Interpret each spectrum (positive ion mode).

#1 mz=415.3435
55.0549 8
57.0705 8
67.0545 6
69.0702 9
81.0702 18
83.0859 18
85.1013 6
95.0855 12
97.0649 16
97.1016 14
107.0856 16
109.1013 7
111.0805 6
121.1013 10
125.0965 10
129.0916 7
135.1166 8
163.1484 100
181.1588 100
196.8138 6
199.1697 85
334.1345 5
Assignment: C24H47O5+; most likely C24H46O5 as [M+H]+. No structure assigned. Likely class: Fatty Acyls. Estimated probability 0.95. Eluted at 559 s.
Fragment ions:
  55.0549 C4H7+
  57.0705 C4H9+
  67.0545 C5H7+
  69.0702 C5H9+
  81.0702 C6H9+
  83.0859 C6H11+
  85.1013 C6H13+
  95.0855 C7H11+
  97.0649 C6H9O+
  97.1016 C7H13+
  107.0856 C8H11+
  109.1013 C8H13+
  111.0805 C7H11O+
  121.1013 C9H13+
  125.0965 C8H13O+
  129.0916 C7H13O2+
  135.1166 C10H15+
  163.1484 C12H19+
  181.1588 C12H21O+
  199.1697 C12H23O2+
Candidates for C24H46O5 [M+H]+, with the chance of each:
  3-(12-hydroxydodecanoyloxy)dodecanoic acid, CCCCCCCCCC(CC(=O)O)OC(=O)CCCCCCCCCCCO 0.18
  12-(12-hydroxydodecanoyloxy)dodecanoic acid, O=C(O)CCCCCCCCCCCOC(=O)CCCCCCCCCCCO 0.03
  none of these 0.79

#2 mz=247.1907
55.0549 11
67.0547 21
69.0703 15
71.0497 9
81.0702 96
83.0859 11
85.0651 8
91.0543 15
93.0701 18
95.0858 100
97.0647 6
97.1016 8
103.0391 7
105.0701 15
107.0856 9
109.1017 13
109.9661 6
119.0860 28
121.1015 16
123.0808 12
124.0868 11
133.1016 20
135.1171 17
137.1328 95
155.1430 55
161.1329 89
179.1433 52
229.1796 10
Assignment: C13H27O4+; most likely C13H26O4 as [M+H]+. No structure assigned. Estimated probability 0.99. Eluted at 562 s.
Fragment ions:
  55.0549 C4H7+
  67.0547 C5H7+
  69.0703 C5H9+
  71.0497 C4H7O+
  81.0702 C6H9+
  83.0859 C6H11+
  85.0651 C5H9O+
  91.0543 C7H7+
  93.0701 C7H9+
  95.0858 C7H11+
  97.0647 C6H9O+
  97.1016 C7H13+
  103.0391 C4H7O3+
  105.0701 C8H9+
  107.0856 C8H11+
  109.1017 C8H13+
  119.0860 C9H11+
  121.1015 C9H13+
  123.0808 C8H11O+
  133.1016 C10H13+
  135.1171 C10H15+
  137.1328 C10H17+
  155.1430 C10H19O+ (loss of C3H8O3)
  161.1329 C12H17+ (loss of CH10O4)
  179.1433 C12H19O+ (loss of CH8O3)
  229.1796 C13H25O3+ (loss of H2O)

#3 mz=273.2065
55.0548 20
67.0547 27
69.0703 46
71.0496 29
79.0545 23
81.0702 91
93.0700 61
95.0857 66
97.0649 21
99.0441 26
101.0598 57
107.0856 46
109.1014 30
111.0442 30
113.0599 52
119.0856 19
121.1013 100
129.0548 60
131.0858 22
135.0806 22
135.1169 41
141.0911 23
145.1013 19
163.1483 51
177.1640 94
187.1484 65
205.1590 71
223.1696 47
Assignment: Composition C15H29O4+; not identified further. This ion alone may not settle the call. Estimated probability 0.98. Eluted at 587 s.
Fragment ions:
  55.0548 C4H7+
  67.0547 C5H7+
  69.0703 C5H9+
  71.0496 C4H7O+
  79.0545 C6H7+
  81.0702 C6H9+
  93.0700 C7H9+
  95.0857 C7H11+
  97.0649 C6H9O+
  99.0441 C5H7O2+
  101.0598 C5H9O2+
  107.0856 C8H11+
  109.1014 C8H13+
  111.0442 C6H7O2+
  113.0599 C6H9O2+
  119.0856 C9H11+
  121.1013 C9H13+
  129.0548 C6H9O3+
  131.0858 C10H11+
  135.0806 C9H11O+
  135.1169 C10H15+
  141.0911 C8H13O2+
  145.1013 C11H13+
  163.1483 C12H19+
  177.1640 C13H21+ (loss of C2H8O4)
  187.1484 C14H19+ (loss of CH10O4)
  205.1590 C14H21O+ (loss of CH8O3)
  223.1696 C14H23O2+ (loss of CH6O2)

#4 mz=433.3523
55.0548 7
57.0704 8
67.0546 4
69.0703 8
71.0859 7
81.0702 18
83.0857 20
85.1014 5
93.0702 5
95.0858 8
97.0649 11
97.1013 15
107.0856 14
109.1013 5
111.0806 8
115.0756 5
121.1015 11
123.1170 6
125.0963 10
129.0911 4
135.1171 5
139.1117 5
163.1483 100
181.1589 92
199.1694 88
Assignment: Composition C24H49O6+; not identified further. Estimated probability 0.97. Eluted at 558 s.
Fragment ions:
  55.0548 C4H7+
  57.0704 C4H9+
  67.0546 C5H7+
  69.0703 C5H9+
  71.0859 C5H11+
  81.0702 C6H9+
  83.0857 C6H11+
  85.1014 C6H13+
  93.0702 C7H9+
  95.0858 C7H11+
  97.0649 C6H9O+
  97.1013 C7H13+
  107.0856 C8H11+
  109.1013 C8H13+
  111.0806 C7H11O+
  115.0756 C6H11O2+
  121.1015 C9H13+
  123.1170 C9H15+
  125.0963 C8H13O+
  129.0911 C7H13O2+
  135.1171 C10H15+
  139.1117 C9H15O+
  163.1483 C12H19+
  181.1589 C12H21O+
  199.1694 C12H23O2+

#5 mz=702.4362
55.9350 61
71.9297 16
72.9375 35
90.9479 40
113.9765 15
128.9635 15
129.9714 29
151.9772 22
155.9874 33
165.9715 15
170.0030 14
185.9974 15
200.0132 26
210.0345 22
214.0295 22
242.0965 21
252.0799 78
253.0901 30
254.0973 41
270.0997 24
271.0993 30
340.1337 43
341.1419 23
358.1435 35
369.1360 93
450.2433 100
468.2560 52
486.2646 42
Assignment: No annotation. Eluted at 558 s.

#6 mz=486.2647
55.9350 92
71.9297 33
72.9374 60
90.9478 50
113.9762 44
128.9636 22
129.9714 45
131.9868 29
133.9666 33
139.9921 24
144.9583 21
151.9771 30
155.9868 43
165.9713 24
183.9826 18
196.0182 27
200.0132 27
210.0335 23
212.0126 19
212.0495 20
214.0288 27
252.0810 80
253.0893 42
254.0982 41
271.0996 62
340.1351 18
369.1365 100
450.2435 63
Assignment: No annotation. Eluted at 557 s.

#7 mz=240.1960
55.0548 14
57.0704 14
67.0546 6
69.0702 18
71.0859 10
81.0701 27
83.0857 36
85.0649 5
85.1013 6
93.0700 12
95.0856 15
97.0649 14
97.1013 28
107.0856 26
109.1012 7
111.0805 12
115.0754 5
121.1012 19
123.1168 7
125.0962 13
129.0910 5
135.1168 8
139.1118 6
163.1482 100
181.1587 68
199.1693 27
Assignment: Tentative composition C14H26NO2+. Estimated probability 0.67. Eluted at 557 s.
Fragment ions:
  55.0548 C4H7+
  57.0704 C4H9+
  67.0546 C5H7+
  69.0702 C5H9+
  71.0859 C5H11+
  81.0701 C6H9+
  83.0857 C6H11+
  85.0649 C5H9O+
  85.1013 C6H13+
  93.0700 C7H9+
  95.0856 C7H11+
  97.0649 C6H9O+
  97.1013 C7H13+
  107.0856 C8H11+
  109.1012 C8H13+
  111.0805 C7H11O+
  115.0754 C6H11O2+
  121.1012 C9H13+
  123.1168 C9H15+
  125.0962 C8H13O+
  129.0910 C7H13O2+
  135.1168 C10H15+
  139.1118 C9H15O+
  163.1482 C12H19+ (loss of C2H7NO2)
  181.1587 C12H21O+ (loss of C2H5NO)
  199.1693 C12H23O2+ (loss of C2H3N)

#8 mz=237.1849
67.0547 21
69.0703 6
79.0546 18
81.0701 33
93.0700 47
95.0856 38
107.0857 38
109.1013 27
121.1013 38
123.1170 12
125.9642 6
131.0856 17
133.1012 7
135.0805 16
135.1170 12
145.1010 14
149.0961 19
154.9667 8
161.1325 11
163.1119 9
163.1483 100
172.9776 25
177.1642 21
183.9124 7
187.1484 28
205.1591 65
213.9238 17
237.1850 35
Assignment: Composition C15H25O2+; not identified further. Estimated probability 1.00. Eluted at 588 s.
Fragment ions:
  67.0547 C5H7+
  69.0703 C5H9+
  79.0546 C6H7+
  81.0701 C6H9+
  93.0700 C7H9+
  95.0856 C7H11+
  107.0857 C8H11+
  109.1013 C8H13+
  121.1013 C9H13+
  123.1170 C9H15+
  133.1012 C10H13+
  135.0805 C9H11O+
  135.1170 C10H15+
  149.0961 C10H13O+ (loss of C5H12O)
  161.1325 C12H17+ (loss of C3H8O2)
  163.1119 C11H15O+ (loss of C4H10O)
  163.1483 C12H19+ (loss of C3H6O2)
  177.1642 C13H21+ (loss of C2H4O2)
  187.1484 C14H19+ (loss of CH6O2)
  205.1591 C14H21O+ (loss of CH4O)
  237.1850 C15H25O2+ (precursor)

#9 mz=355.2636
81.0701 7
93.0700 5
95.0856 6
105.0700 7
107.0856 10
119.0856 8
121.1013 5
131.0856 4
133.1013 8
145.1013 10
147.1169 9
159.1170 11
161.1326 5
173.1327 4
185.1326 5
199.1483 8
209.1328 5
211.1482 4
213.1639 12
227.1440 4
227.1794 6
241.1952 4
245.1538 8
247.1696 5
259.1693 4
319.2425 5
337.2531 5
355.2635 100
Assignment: Composition C24H35O2+; not identified further. Likely class: Steroids and steroid derivatives. Estimated probability 1.00. Eluted at 563 s.
Fragment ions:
  81.0701 C6H9+
  93.0700 C7H9+
  95.0856 C7H11+
  105.0700 C8H9+
  107.0856 C8H11+
  119.0856 C9H11+
  121.1013 C9H13+
  131.0856 C10H11+
  133.1013 C10H13+
  145.1013 C11H13+
  147.1169 C11H15+
  159.1170 C12H15+
  161.1326 C12H17+
  173.1327 C13H17+
  185.1326 C14H17+
  199.1483 C15H19+
  209.1328 C16H17+
  211.1482 C16H19+
  213.1639 C16H21+
  227.1440 C16H19O+
  227.1794 C17H23+
  241.1952 C18H25+
  245.1538 C16H21O2+
  247.1696 C16H23O2+
  259.1693 C17H23O2+ (loss of C7H12)
  319.2425 C24H31+ (loss of 2 H2O)
  337.2531 C24H33O+ (loss of H2O)
  355.2635 C24H35O2+ (precursor)

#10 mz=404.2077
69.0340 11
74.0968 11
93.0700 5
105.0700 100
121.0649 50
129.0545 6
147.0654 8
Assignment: C22H30NO6+; most likely C22H26O6 as [M+NH4]+. No structure assigned. Estimated probability 0.98. Eluted at 567 s.
Fragment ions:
  69.0340 C4H5O+
  93.0700 C7H9+
  105.0700 C8H9+
  121.0649 C8H9O+
  129.0545 C6H9O3+
  147.0654 C6H11O4+
Candidates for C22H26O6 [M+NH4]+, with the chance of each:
  Cc1ccc(C2OC3COC(c4ccc(C)cc4)OC3C(C(O)CO)O2)cc1 0.47
  Cc1ccc(C2OCC(C(O)C(O)C3COC(c4ccc(C)cc4)O3)O2)cc1 0.09
  Cc1ccccc1C1OC2COC(c3ccccc3C)OC2C(C(O)CO)O1 0.04
  Cc1ccc(C2OCC(C3OC(c4ccc(C)cc4)OC3C(O)CO)O2)cc1 0.03
  none of these 0.37

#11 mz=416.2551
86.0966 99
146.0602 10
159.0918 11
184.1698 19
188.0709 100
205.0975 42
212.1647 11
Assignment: C23H34N3O4+; most likely C23H33N3O4 as [M+H]+. No structure assigned. Likely class: Carboxylic acids and derivatives. Estimated probability 0.99. Eluted at 583 s.
Fragment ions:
  86.0966 C5H12N+
  146.0602 C9H8NO+
  159.0918 C10H11N2+
  184.1698 C11H22NO+
  188.0709 C11H10NO2+
  205.0975 C11H13N2O2+
  212.1647 C12H22NO2+

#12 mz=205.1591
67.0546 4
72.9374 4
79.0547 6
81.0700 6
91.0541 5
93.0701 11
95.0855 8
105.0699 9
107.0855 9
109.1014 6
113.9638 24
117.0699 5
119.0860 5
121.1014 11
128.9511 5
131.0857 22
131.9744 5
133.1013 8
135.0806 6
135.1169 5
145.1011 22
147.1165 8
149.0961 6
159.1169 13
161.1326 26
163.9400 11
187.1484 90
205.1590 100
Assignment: Composition C14H21O+; not identified further. Estimated probability 1.00. Eluted at 562 s.
Fragment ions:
  67.0546 C5H7+
  79.0547 C6H7+
  81.0700 C6H9+
  91.0541 C7H7+
  93.0701 C7H9+
  95.0855 C7H11+
  105.0699 C8H9+
  107.0855 C8H11+ (loss of C6H10O)
  109.1014 C8H13+ (loss of C6H8O)
  117.0699 C9H9+ (loss of C5H12O)
  119.0860 C9H11+ (loss of C5H10O)
  121.1014 C9H13+ (loss of C5H8O)
  131.0857 C10H11+ (loss of C4H10O)
  133.1013 C10H13+ (loss of C4H8O)
  135.0806 C9H11O+ (loss of C5H10)
  135.1169 C10H15+ (loss of C4H6O)
  145.1011 C11H13+ (loss of C3H8O)
  147.1165 C11H15+ (loss of C3H6O)
  149.0961 C10H13O+ (loss of C4H8)
  159.1169 C12H15+ (loss of C2H6O)
  161.1326 C12H17+ (loss of C2H4O)
  187.1484 C14H19+ (loss of H2O)
  205.1590 C14H21O+ (precursor)

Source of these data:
Instrument: Q Exactive
This injection: extract: methanol-water 1:1; method: reverse phase C18, positive ESI, Q Exactive; material: Cheese
Dataset: Burger ingredients common human diet
Tags: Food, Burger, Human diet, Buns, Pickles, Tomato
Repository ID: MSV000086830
